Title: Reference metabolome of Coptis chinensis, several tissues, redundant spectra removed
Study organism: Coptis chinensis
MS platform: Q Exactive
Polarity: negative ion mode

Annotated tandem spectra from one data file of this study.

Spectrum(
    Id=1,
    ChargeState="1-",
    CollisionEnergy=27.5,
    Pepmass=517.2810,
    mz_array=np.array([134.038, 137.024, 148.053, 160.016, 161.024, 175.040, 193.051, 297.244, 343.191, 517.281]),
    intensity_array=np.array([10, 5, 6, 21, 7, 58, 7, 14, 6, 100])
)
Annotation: Likely formula C29H42O8 ([M-H]-, ion C29H41O8-). Estimated probability 0.97.
Annotated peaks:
134.038 C8H6O2-•
137.024 C7H5O3-
161.024 C9H5O3-
175.040 C10H7O3-
193.051 C10H9O4-
297.244 C18H33O3-
343.191 C21H27O4-
517.281 C29H41O8- precursor

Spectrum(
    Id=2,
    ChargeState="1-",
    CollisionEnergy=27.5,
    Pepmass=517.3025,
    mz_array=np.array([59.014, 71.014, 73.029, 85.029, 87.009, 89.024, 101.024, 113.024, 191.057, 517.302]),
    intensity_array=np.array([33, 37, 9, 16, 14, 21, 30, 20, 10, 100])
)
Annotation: Likely formula C26H46O10 ([M-H]-, ion C26H45O10-). Estimated probability 0.95.
Annotated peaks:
59.014 C2H3O2-
71.014 C3H3O2-
73.029 C3H5O2-
85.029 C4H5O2-
87.009 C3H3O3-
89.024 C3H5O3-
101.024 C4H5O3-
113.024 C5H5O3-
191.057 C7H11O6-
517.302 C26H45O10- precursor

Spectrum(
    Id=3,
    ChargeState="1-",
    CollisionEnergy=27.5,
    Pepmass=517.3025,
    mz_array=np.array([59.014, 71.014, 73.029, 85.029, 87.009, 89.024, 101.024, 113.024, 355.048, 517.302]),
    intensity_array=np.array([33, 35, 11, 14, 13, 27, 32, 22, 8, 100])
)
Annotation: Likely formula C26H46O10 ([M-H]-, ion C26H45O10-). Estimated probability 0.95.
Annotated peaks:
59.014 C2H3O2-
71.014 C3H3O2-
73.029 C3H5O2-
85.029 C4H5O2-
87.009 C3H3O3-
89.024 C3H5O3-
101.024 C4H5O3-
113.024 C5H5O3-
517.302 C26H45O10- precursor

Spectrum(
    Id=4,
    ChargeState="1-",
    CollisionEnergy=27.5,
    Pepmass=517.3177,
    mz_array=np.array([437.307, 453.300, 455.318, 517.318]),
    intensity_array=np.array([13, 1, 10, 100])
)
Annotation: Likely formula C30H46O7 ([M-H]-, ion C30H45O7-). Estimated probability 0.92.
Annotated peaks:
437.307 C29H41O3-
455.318 C29H43O4-
517.318 C30H45O7- precursor
Possible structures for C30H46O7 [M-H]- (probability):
CC(C)C1CCC2C1(C)CCC1(C)C3=CCC4C(C)(C(=O)O)C(O)C(O)C(O)C4(C(=O)O)C3CCC21C (26%)
Corosin, CC1CCC2(C(=O)O)CCC3(C)C(=CCC4C5(C)CC(O)C(O)C(C)(C(=O)O)C5CCC43C)C2C1(C)O (10%)
CC1(C)CCC2(C(=O)O)CCC3(C)C(=CCC4C5(C)CC(O)C(O)C(C)(C(=O)O)C5CCC43C)C2C1O (6%)
none of these (58%)

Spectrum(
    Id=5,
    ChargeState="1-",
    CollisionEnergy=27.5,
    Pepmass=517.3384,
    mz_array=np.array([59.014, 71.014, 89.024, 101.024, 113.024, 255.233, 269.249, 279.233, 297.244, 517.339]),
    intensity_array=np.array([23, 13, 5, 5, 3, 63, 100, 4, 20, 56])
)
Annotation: Ion formula probably C27H49O9-. Estimated probability 0.63.
Annotated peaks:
59.014 C2H3O2-
71.014 C3H3O2-
89.024 C3H5O3-
101.024 C4H5O3-
255.233 C16H31O2-
269.249 C17H33O2-
279.233 C18H31O2-
297.244 C18H33O3-
517.339 C27H49O9- precursor

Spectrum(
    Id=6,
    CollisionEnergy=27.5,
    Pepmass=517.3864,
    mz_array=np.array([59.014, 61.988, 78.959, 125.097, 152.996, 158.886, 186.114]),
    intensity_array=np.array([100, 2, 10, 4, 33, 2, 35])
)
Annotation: Unassigned.

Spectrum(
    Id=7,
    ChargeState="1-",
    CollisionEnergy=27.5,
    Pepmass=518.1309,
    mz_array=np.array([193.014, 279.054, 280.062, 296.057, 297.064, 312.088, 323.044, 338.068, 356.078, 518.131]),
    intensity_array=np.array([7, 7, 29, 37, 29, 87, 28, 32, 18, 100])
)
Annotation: Likely formula C24H25NO12 ([M-H]-, ion C24H24NO12-). Estimated probability 0.96.
Annotated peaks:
193.014 C9H5O5-
280.062 C16H10NO4-
296.057 C16H10NO5-
297.064 C16H11NO5-•
312.088 C17H14NO5-
323.044 C17H9NO6-•
338.068 C18H12NO6-
356.078 C18H14NO7-
518.131 C24H24NO12- precursor

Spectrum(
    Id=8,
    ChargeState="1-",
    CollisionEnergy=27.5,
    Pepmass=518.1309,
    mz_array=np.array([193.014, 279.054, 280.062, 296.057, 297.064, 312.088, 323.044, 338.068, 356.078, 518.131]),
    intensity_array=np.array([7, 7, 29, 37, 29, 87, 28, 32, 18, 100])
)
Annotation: Likely formula C24H25NO12 ([M-H]-, ion C24H24NO12-). Estimated probability 0.96.
Annotated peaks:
193.014 C9H5O5-
280.062 C16H10NO4-
296.057 C16H10NO5-
297.064 C16H11NO5-•
312.088 C17H14NO5-
323.044 C17H9NO6-•
338.068 C18H12NO6-
356.078 C18H14NO7-
518.131 C24H24NO12- precursor

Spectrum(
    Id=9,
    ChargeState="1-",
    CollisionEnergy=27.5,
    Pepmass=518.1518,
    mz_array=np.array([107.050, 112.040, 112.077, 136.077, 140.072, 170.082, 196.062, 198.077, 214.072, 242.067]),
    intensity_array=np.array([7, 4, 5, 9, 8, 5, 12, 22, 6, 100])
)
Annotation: Precursor ion composition C21H28NO14-; no structure assigned.
Annotated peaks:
107.050 C7H7O-
112.077 C6H10NO-
136.077 C8H10NO-
140.072 C7H10NO2-
170.082 C8H12NO3-
196.062 C9H10NO4-
198.077 C9H12NO4-
214.072 C9H12NO5-
242.067 C10H12NO6-

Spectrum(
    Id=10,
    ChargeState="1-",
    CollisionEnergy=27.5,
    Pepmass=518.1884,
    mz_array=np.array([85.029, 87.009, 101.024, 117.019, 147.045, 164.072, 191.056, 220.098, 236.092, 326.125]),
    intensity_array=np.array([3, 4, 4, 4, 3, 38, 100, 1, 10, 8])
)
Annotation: Level 4: C22H32NO13-.
Annotated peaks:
87.009 C3H3O3-
164.072 C9H10NO2-
191.056 C7H11O6-
236.092 C12H14NO4-
326.125 C15H20NO7-

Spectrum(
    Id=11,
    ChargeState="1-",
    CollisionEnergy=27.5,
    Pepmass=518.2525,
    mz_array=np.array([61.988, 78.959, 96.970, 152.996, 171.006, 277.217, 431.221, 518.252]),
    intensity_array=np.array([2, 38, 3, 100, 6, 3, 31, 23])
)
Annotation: [M-H]- of LPS 18:3, C24H42NO9P. Estimated probability 0.95.
Annotated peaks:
78.959 O3P-
152.996 C3H6O5P-
171.006 C3H8O6P-
431.221 C21H36O7P-
518.252 C24H41NO9P- precursor

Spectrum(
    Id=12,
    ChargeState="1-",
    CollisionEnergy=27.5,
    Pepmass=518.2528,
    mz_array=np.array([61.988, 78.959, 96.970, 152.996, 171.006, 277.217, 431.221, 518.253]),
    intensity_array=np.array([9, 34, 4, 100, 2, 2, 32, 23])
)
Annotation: [M-H]- of LPS 18:3, C24H42NO9P. Estimated probability 0.94.
Annotated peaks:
78.959 O3P-
152.996 C3H6O5P-
431.221 C21H36O7P-
518.253 C24H41NO9P- precursor

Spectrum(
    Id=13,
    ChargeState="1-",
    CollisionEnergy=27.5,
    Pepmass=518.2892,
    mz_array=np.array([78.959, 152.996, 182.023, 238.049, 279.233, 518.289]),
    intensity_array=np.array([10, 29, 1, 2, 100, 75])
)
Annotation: Likely formula C25H46NO8P ([M-H]-, ion C25H45NO8P-). Likely class: Glycerophospholipids. Estimated probability 0.97.
Annotated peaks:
78.959 O3P-
152.996 C3H6O5P-
279.233 C18H31O2-
518.289 C25H45NO8P- precursor
Possible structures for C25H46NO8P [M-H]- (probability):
CCCCCC=CCC=CCCCCCCCC(=O)OCC(O)COP(=O)(O)OCCNC(C)=O (42%)
CCCCCC=CCC=CCCCCCCCC(=O)OC(CO)COP(=O)(O)OCCNC(C)=O (in silico) (4%)
none of these (54%)

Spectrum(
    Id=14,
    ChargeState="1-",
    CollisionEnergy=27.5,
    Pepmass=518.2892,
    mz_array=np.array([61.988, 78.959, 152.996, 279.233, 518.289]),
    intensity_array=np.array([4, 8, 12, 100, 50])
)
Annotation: Likely formula C25H46NO8P ([M-H]-, ion C25H45NO8P-). Likely class: Glycerophospholipids. Estimated probability 0.97.
Annotated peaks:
78.959 O3P-
152.996 C3H6O5P-
279.233 C18H31O2-
518.289 C25H45NO8P- precursor
Possible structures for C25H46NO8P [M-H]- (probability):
CCCCCC=CCC=CCCCCCCCC(=O)OCC(O)COP(=O)(O)OCCNC(C)=O (42%)
CCCCCC=CCC=CCCCCCCCC(=O)OC(CO)COP(=O)(O)OCCNC(C)=O (in silico) (4%)
none of these (54%)

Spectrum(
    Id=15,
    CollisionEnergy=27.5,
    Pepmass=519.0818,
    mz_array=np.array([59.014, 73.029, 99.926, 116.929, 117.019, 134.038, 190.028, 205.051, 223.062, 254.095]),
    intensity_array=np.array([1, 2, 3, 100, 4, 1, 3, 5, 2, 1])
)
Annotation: No annotation.

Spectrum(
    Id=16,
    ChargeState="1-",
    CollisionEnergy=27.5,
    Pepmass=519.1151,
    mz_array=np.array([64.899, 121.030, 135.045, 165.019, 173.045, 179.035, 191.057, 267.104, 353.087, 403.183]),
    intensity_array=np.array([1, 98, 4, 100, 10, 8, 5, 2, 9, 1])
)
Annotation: Likely formula C24H24O13 ([M-H]-, ion C24H23O13-). Estimated probability 0.76.
Annotated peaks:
121.030 C7H5O2-
135.045 C8H7O2-
165.019 C8H5O4-
173.045 C7H9O5-
179.035 C9H7O4-
191.057 C7H11O6-
353.087 C16H17O9-

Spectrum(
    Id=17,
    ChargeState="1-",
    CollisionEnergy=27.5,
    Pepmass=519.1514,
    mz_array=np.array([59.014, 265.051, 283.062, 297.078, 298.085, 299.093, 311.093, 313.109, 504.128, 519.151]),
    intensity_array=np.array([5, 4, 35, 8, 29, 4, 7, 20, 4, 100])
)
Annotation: Likely formula C25H28O12 ([M-H]-, ion C25H27O12-). Estimated probability 0.96.
Annotated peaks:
59.014 C2H3O2-
265.051 C16H9O4-
283.062 C16H11O5-
297.078 C17H13O5-
298.085 C17H14O5-•
299.093 C17H15O5-
311.093 C18H15O5-
313.109 C18H17O5-
504.128 C24H24O12-•
519.151 C25H27O12- precursor

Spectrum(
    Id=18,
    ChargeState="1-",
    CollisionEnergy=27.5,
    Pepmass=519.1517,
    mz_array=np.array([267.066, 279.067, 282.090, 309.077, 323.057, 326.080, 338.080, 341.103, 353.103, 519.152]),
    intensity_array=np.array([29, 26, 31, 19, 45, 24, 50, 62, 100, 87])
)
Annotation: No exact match. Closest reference: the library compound, COc1cc(C2Oc3c(OC)cc(C=CC(=O)OC4CC(O)(C(=O)O)CC(O)C4O)cc3C2CO)ccc1O ([M-H]- 545.1664), shifted by -26.0157 (-C2H2). That gives C25H28O12 ([M-H]-). The link is tentative.
Annotated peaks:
267.066 C16H11O4-
279.067 C17H11O4-
282.090 C17H14O4-•
309.077 C18H13O5-
323.057 C18H11O6-
326.080 C18H14O6-•
338.080 C19H14O6-•
341.103 C19H17O6-
353.103 C20H17O6-
519.152 C25H27O12- precursor

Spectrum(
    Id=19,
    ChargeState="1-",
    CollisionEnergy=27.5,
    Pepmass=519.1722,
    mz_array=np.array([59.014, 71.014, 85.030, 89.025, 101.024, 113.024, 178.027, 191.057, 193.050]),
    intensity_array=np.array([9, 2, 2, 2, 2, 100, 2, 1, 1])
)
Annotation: Ion formula C22H31O14-; adduct and structure open. Estimated probability 0.98.
Annotated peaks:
59.014 C2H3O2-
113.024 C5H5O3-

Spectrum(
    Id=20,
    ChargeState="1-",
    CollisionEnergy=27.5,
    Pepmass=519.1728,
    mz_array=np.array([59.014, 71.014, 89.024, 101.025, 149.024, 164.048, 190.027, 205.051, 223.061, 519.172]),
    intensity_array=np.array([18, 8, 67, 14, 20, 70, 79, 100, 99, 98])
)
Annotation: Likely formula C22H32O14 ([M-H]-, ion C22H31O14-). Likely class: Fatty Acyls. Estimated probability 0.97.
Annotated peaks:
59.014 C2H3O2-
71.014 C3H3O2-
89.024 C3H5O3-
101.025 C4H5O3-
149.024 C8H5O3-
164.048 C9H8O3-•
190.027 C10H6O4-•
205.051 C11H9O4-
223.061 C11H11O5-
519.172 C22H31O14- precursor
Possible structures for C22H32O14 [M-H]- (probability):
COc1cc(C=CC(=O)OCC2OC(OCC(O)C(O)C(O)CO)C(O)C(O)C2O)cc(OC)c1O (in silico) (12%)
none of these (88%)
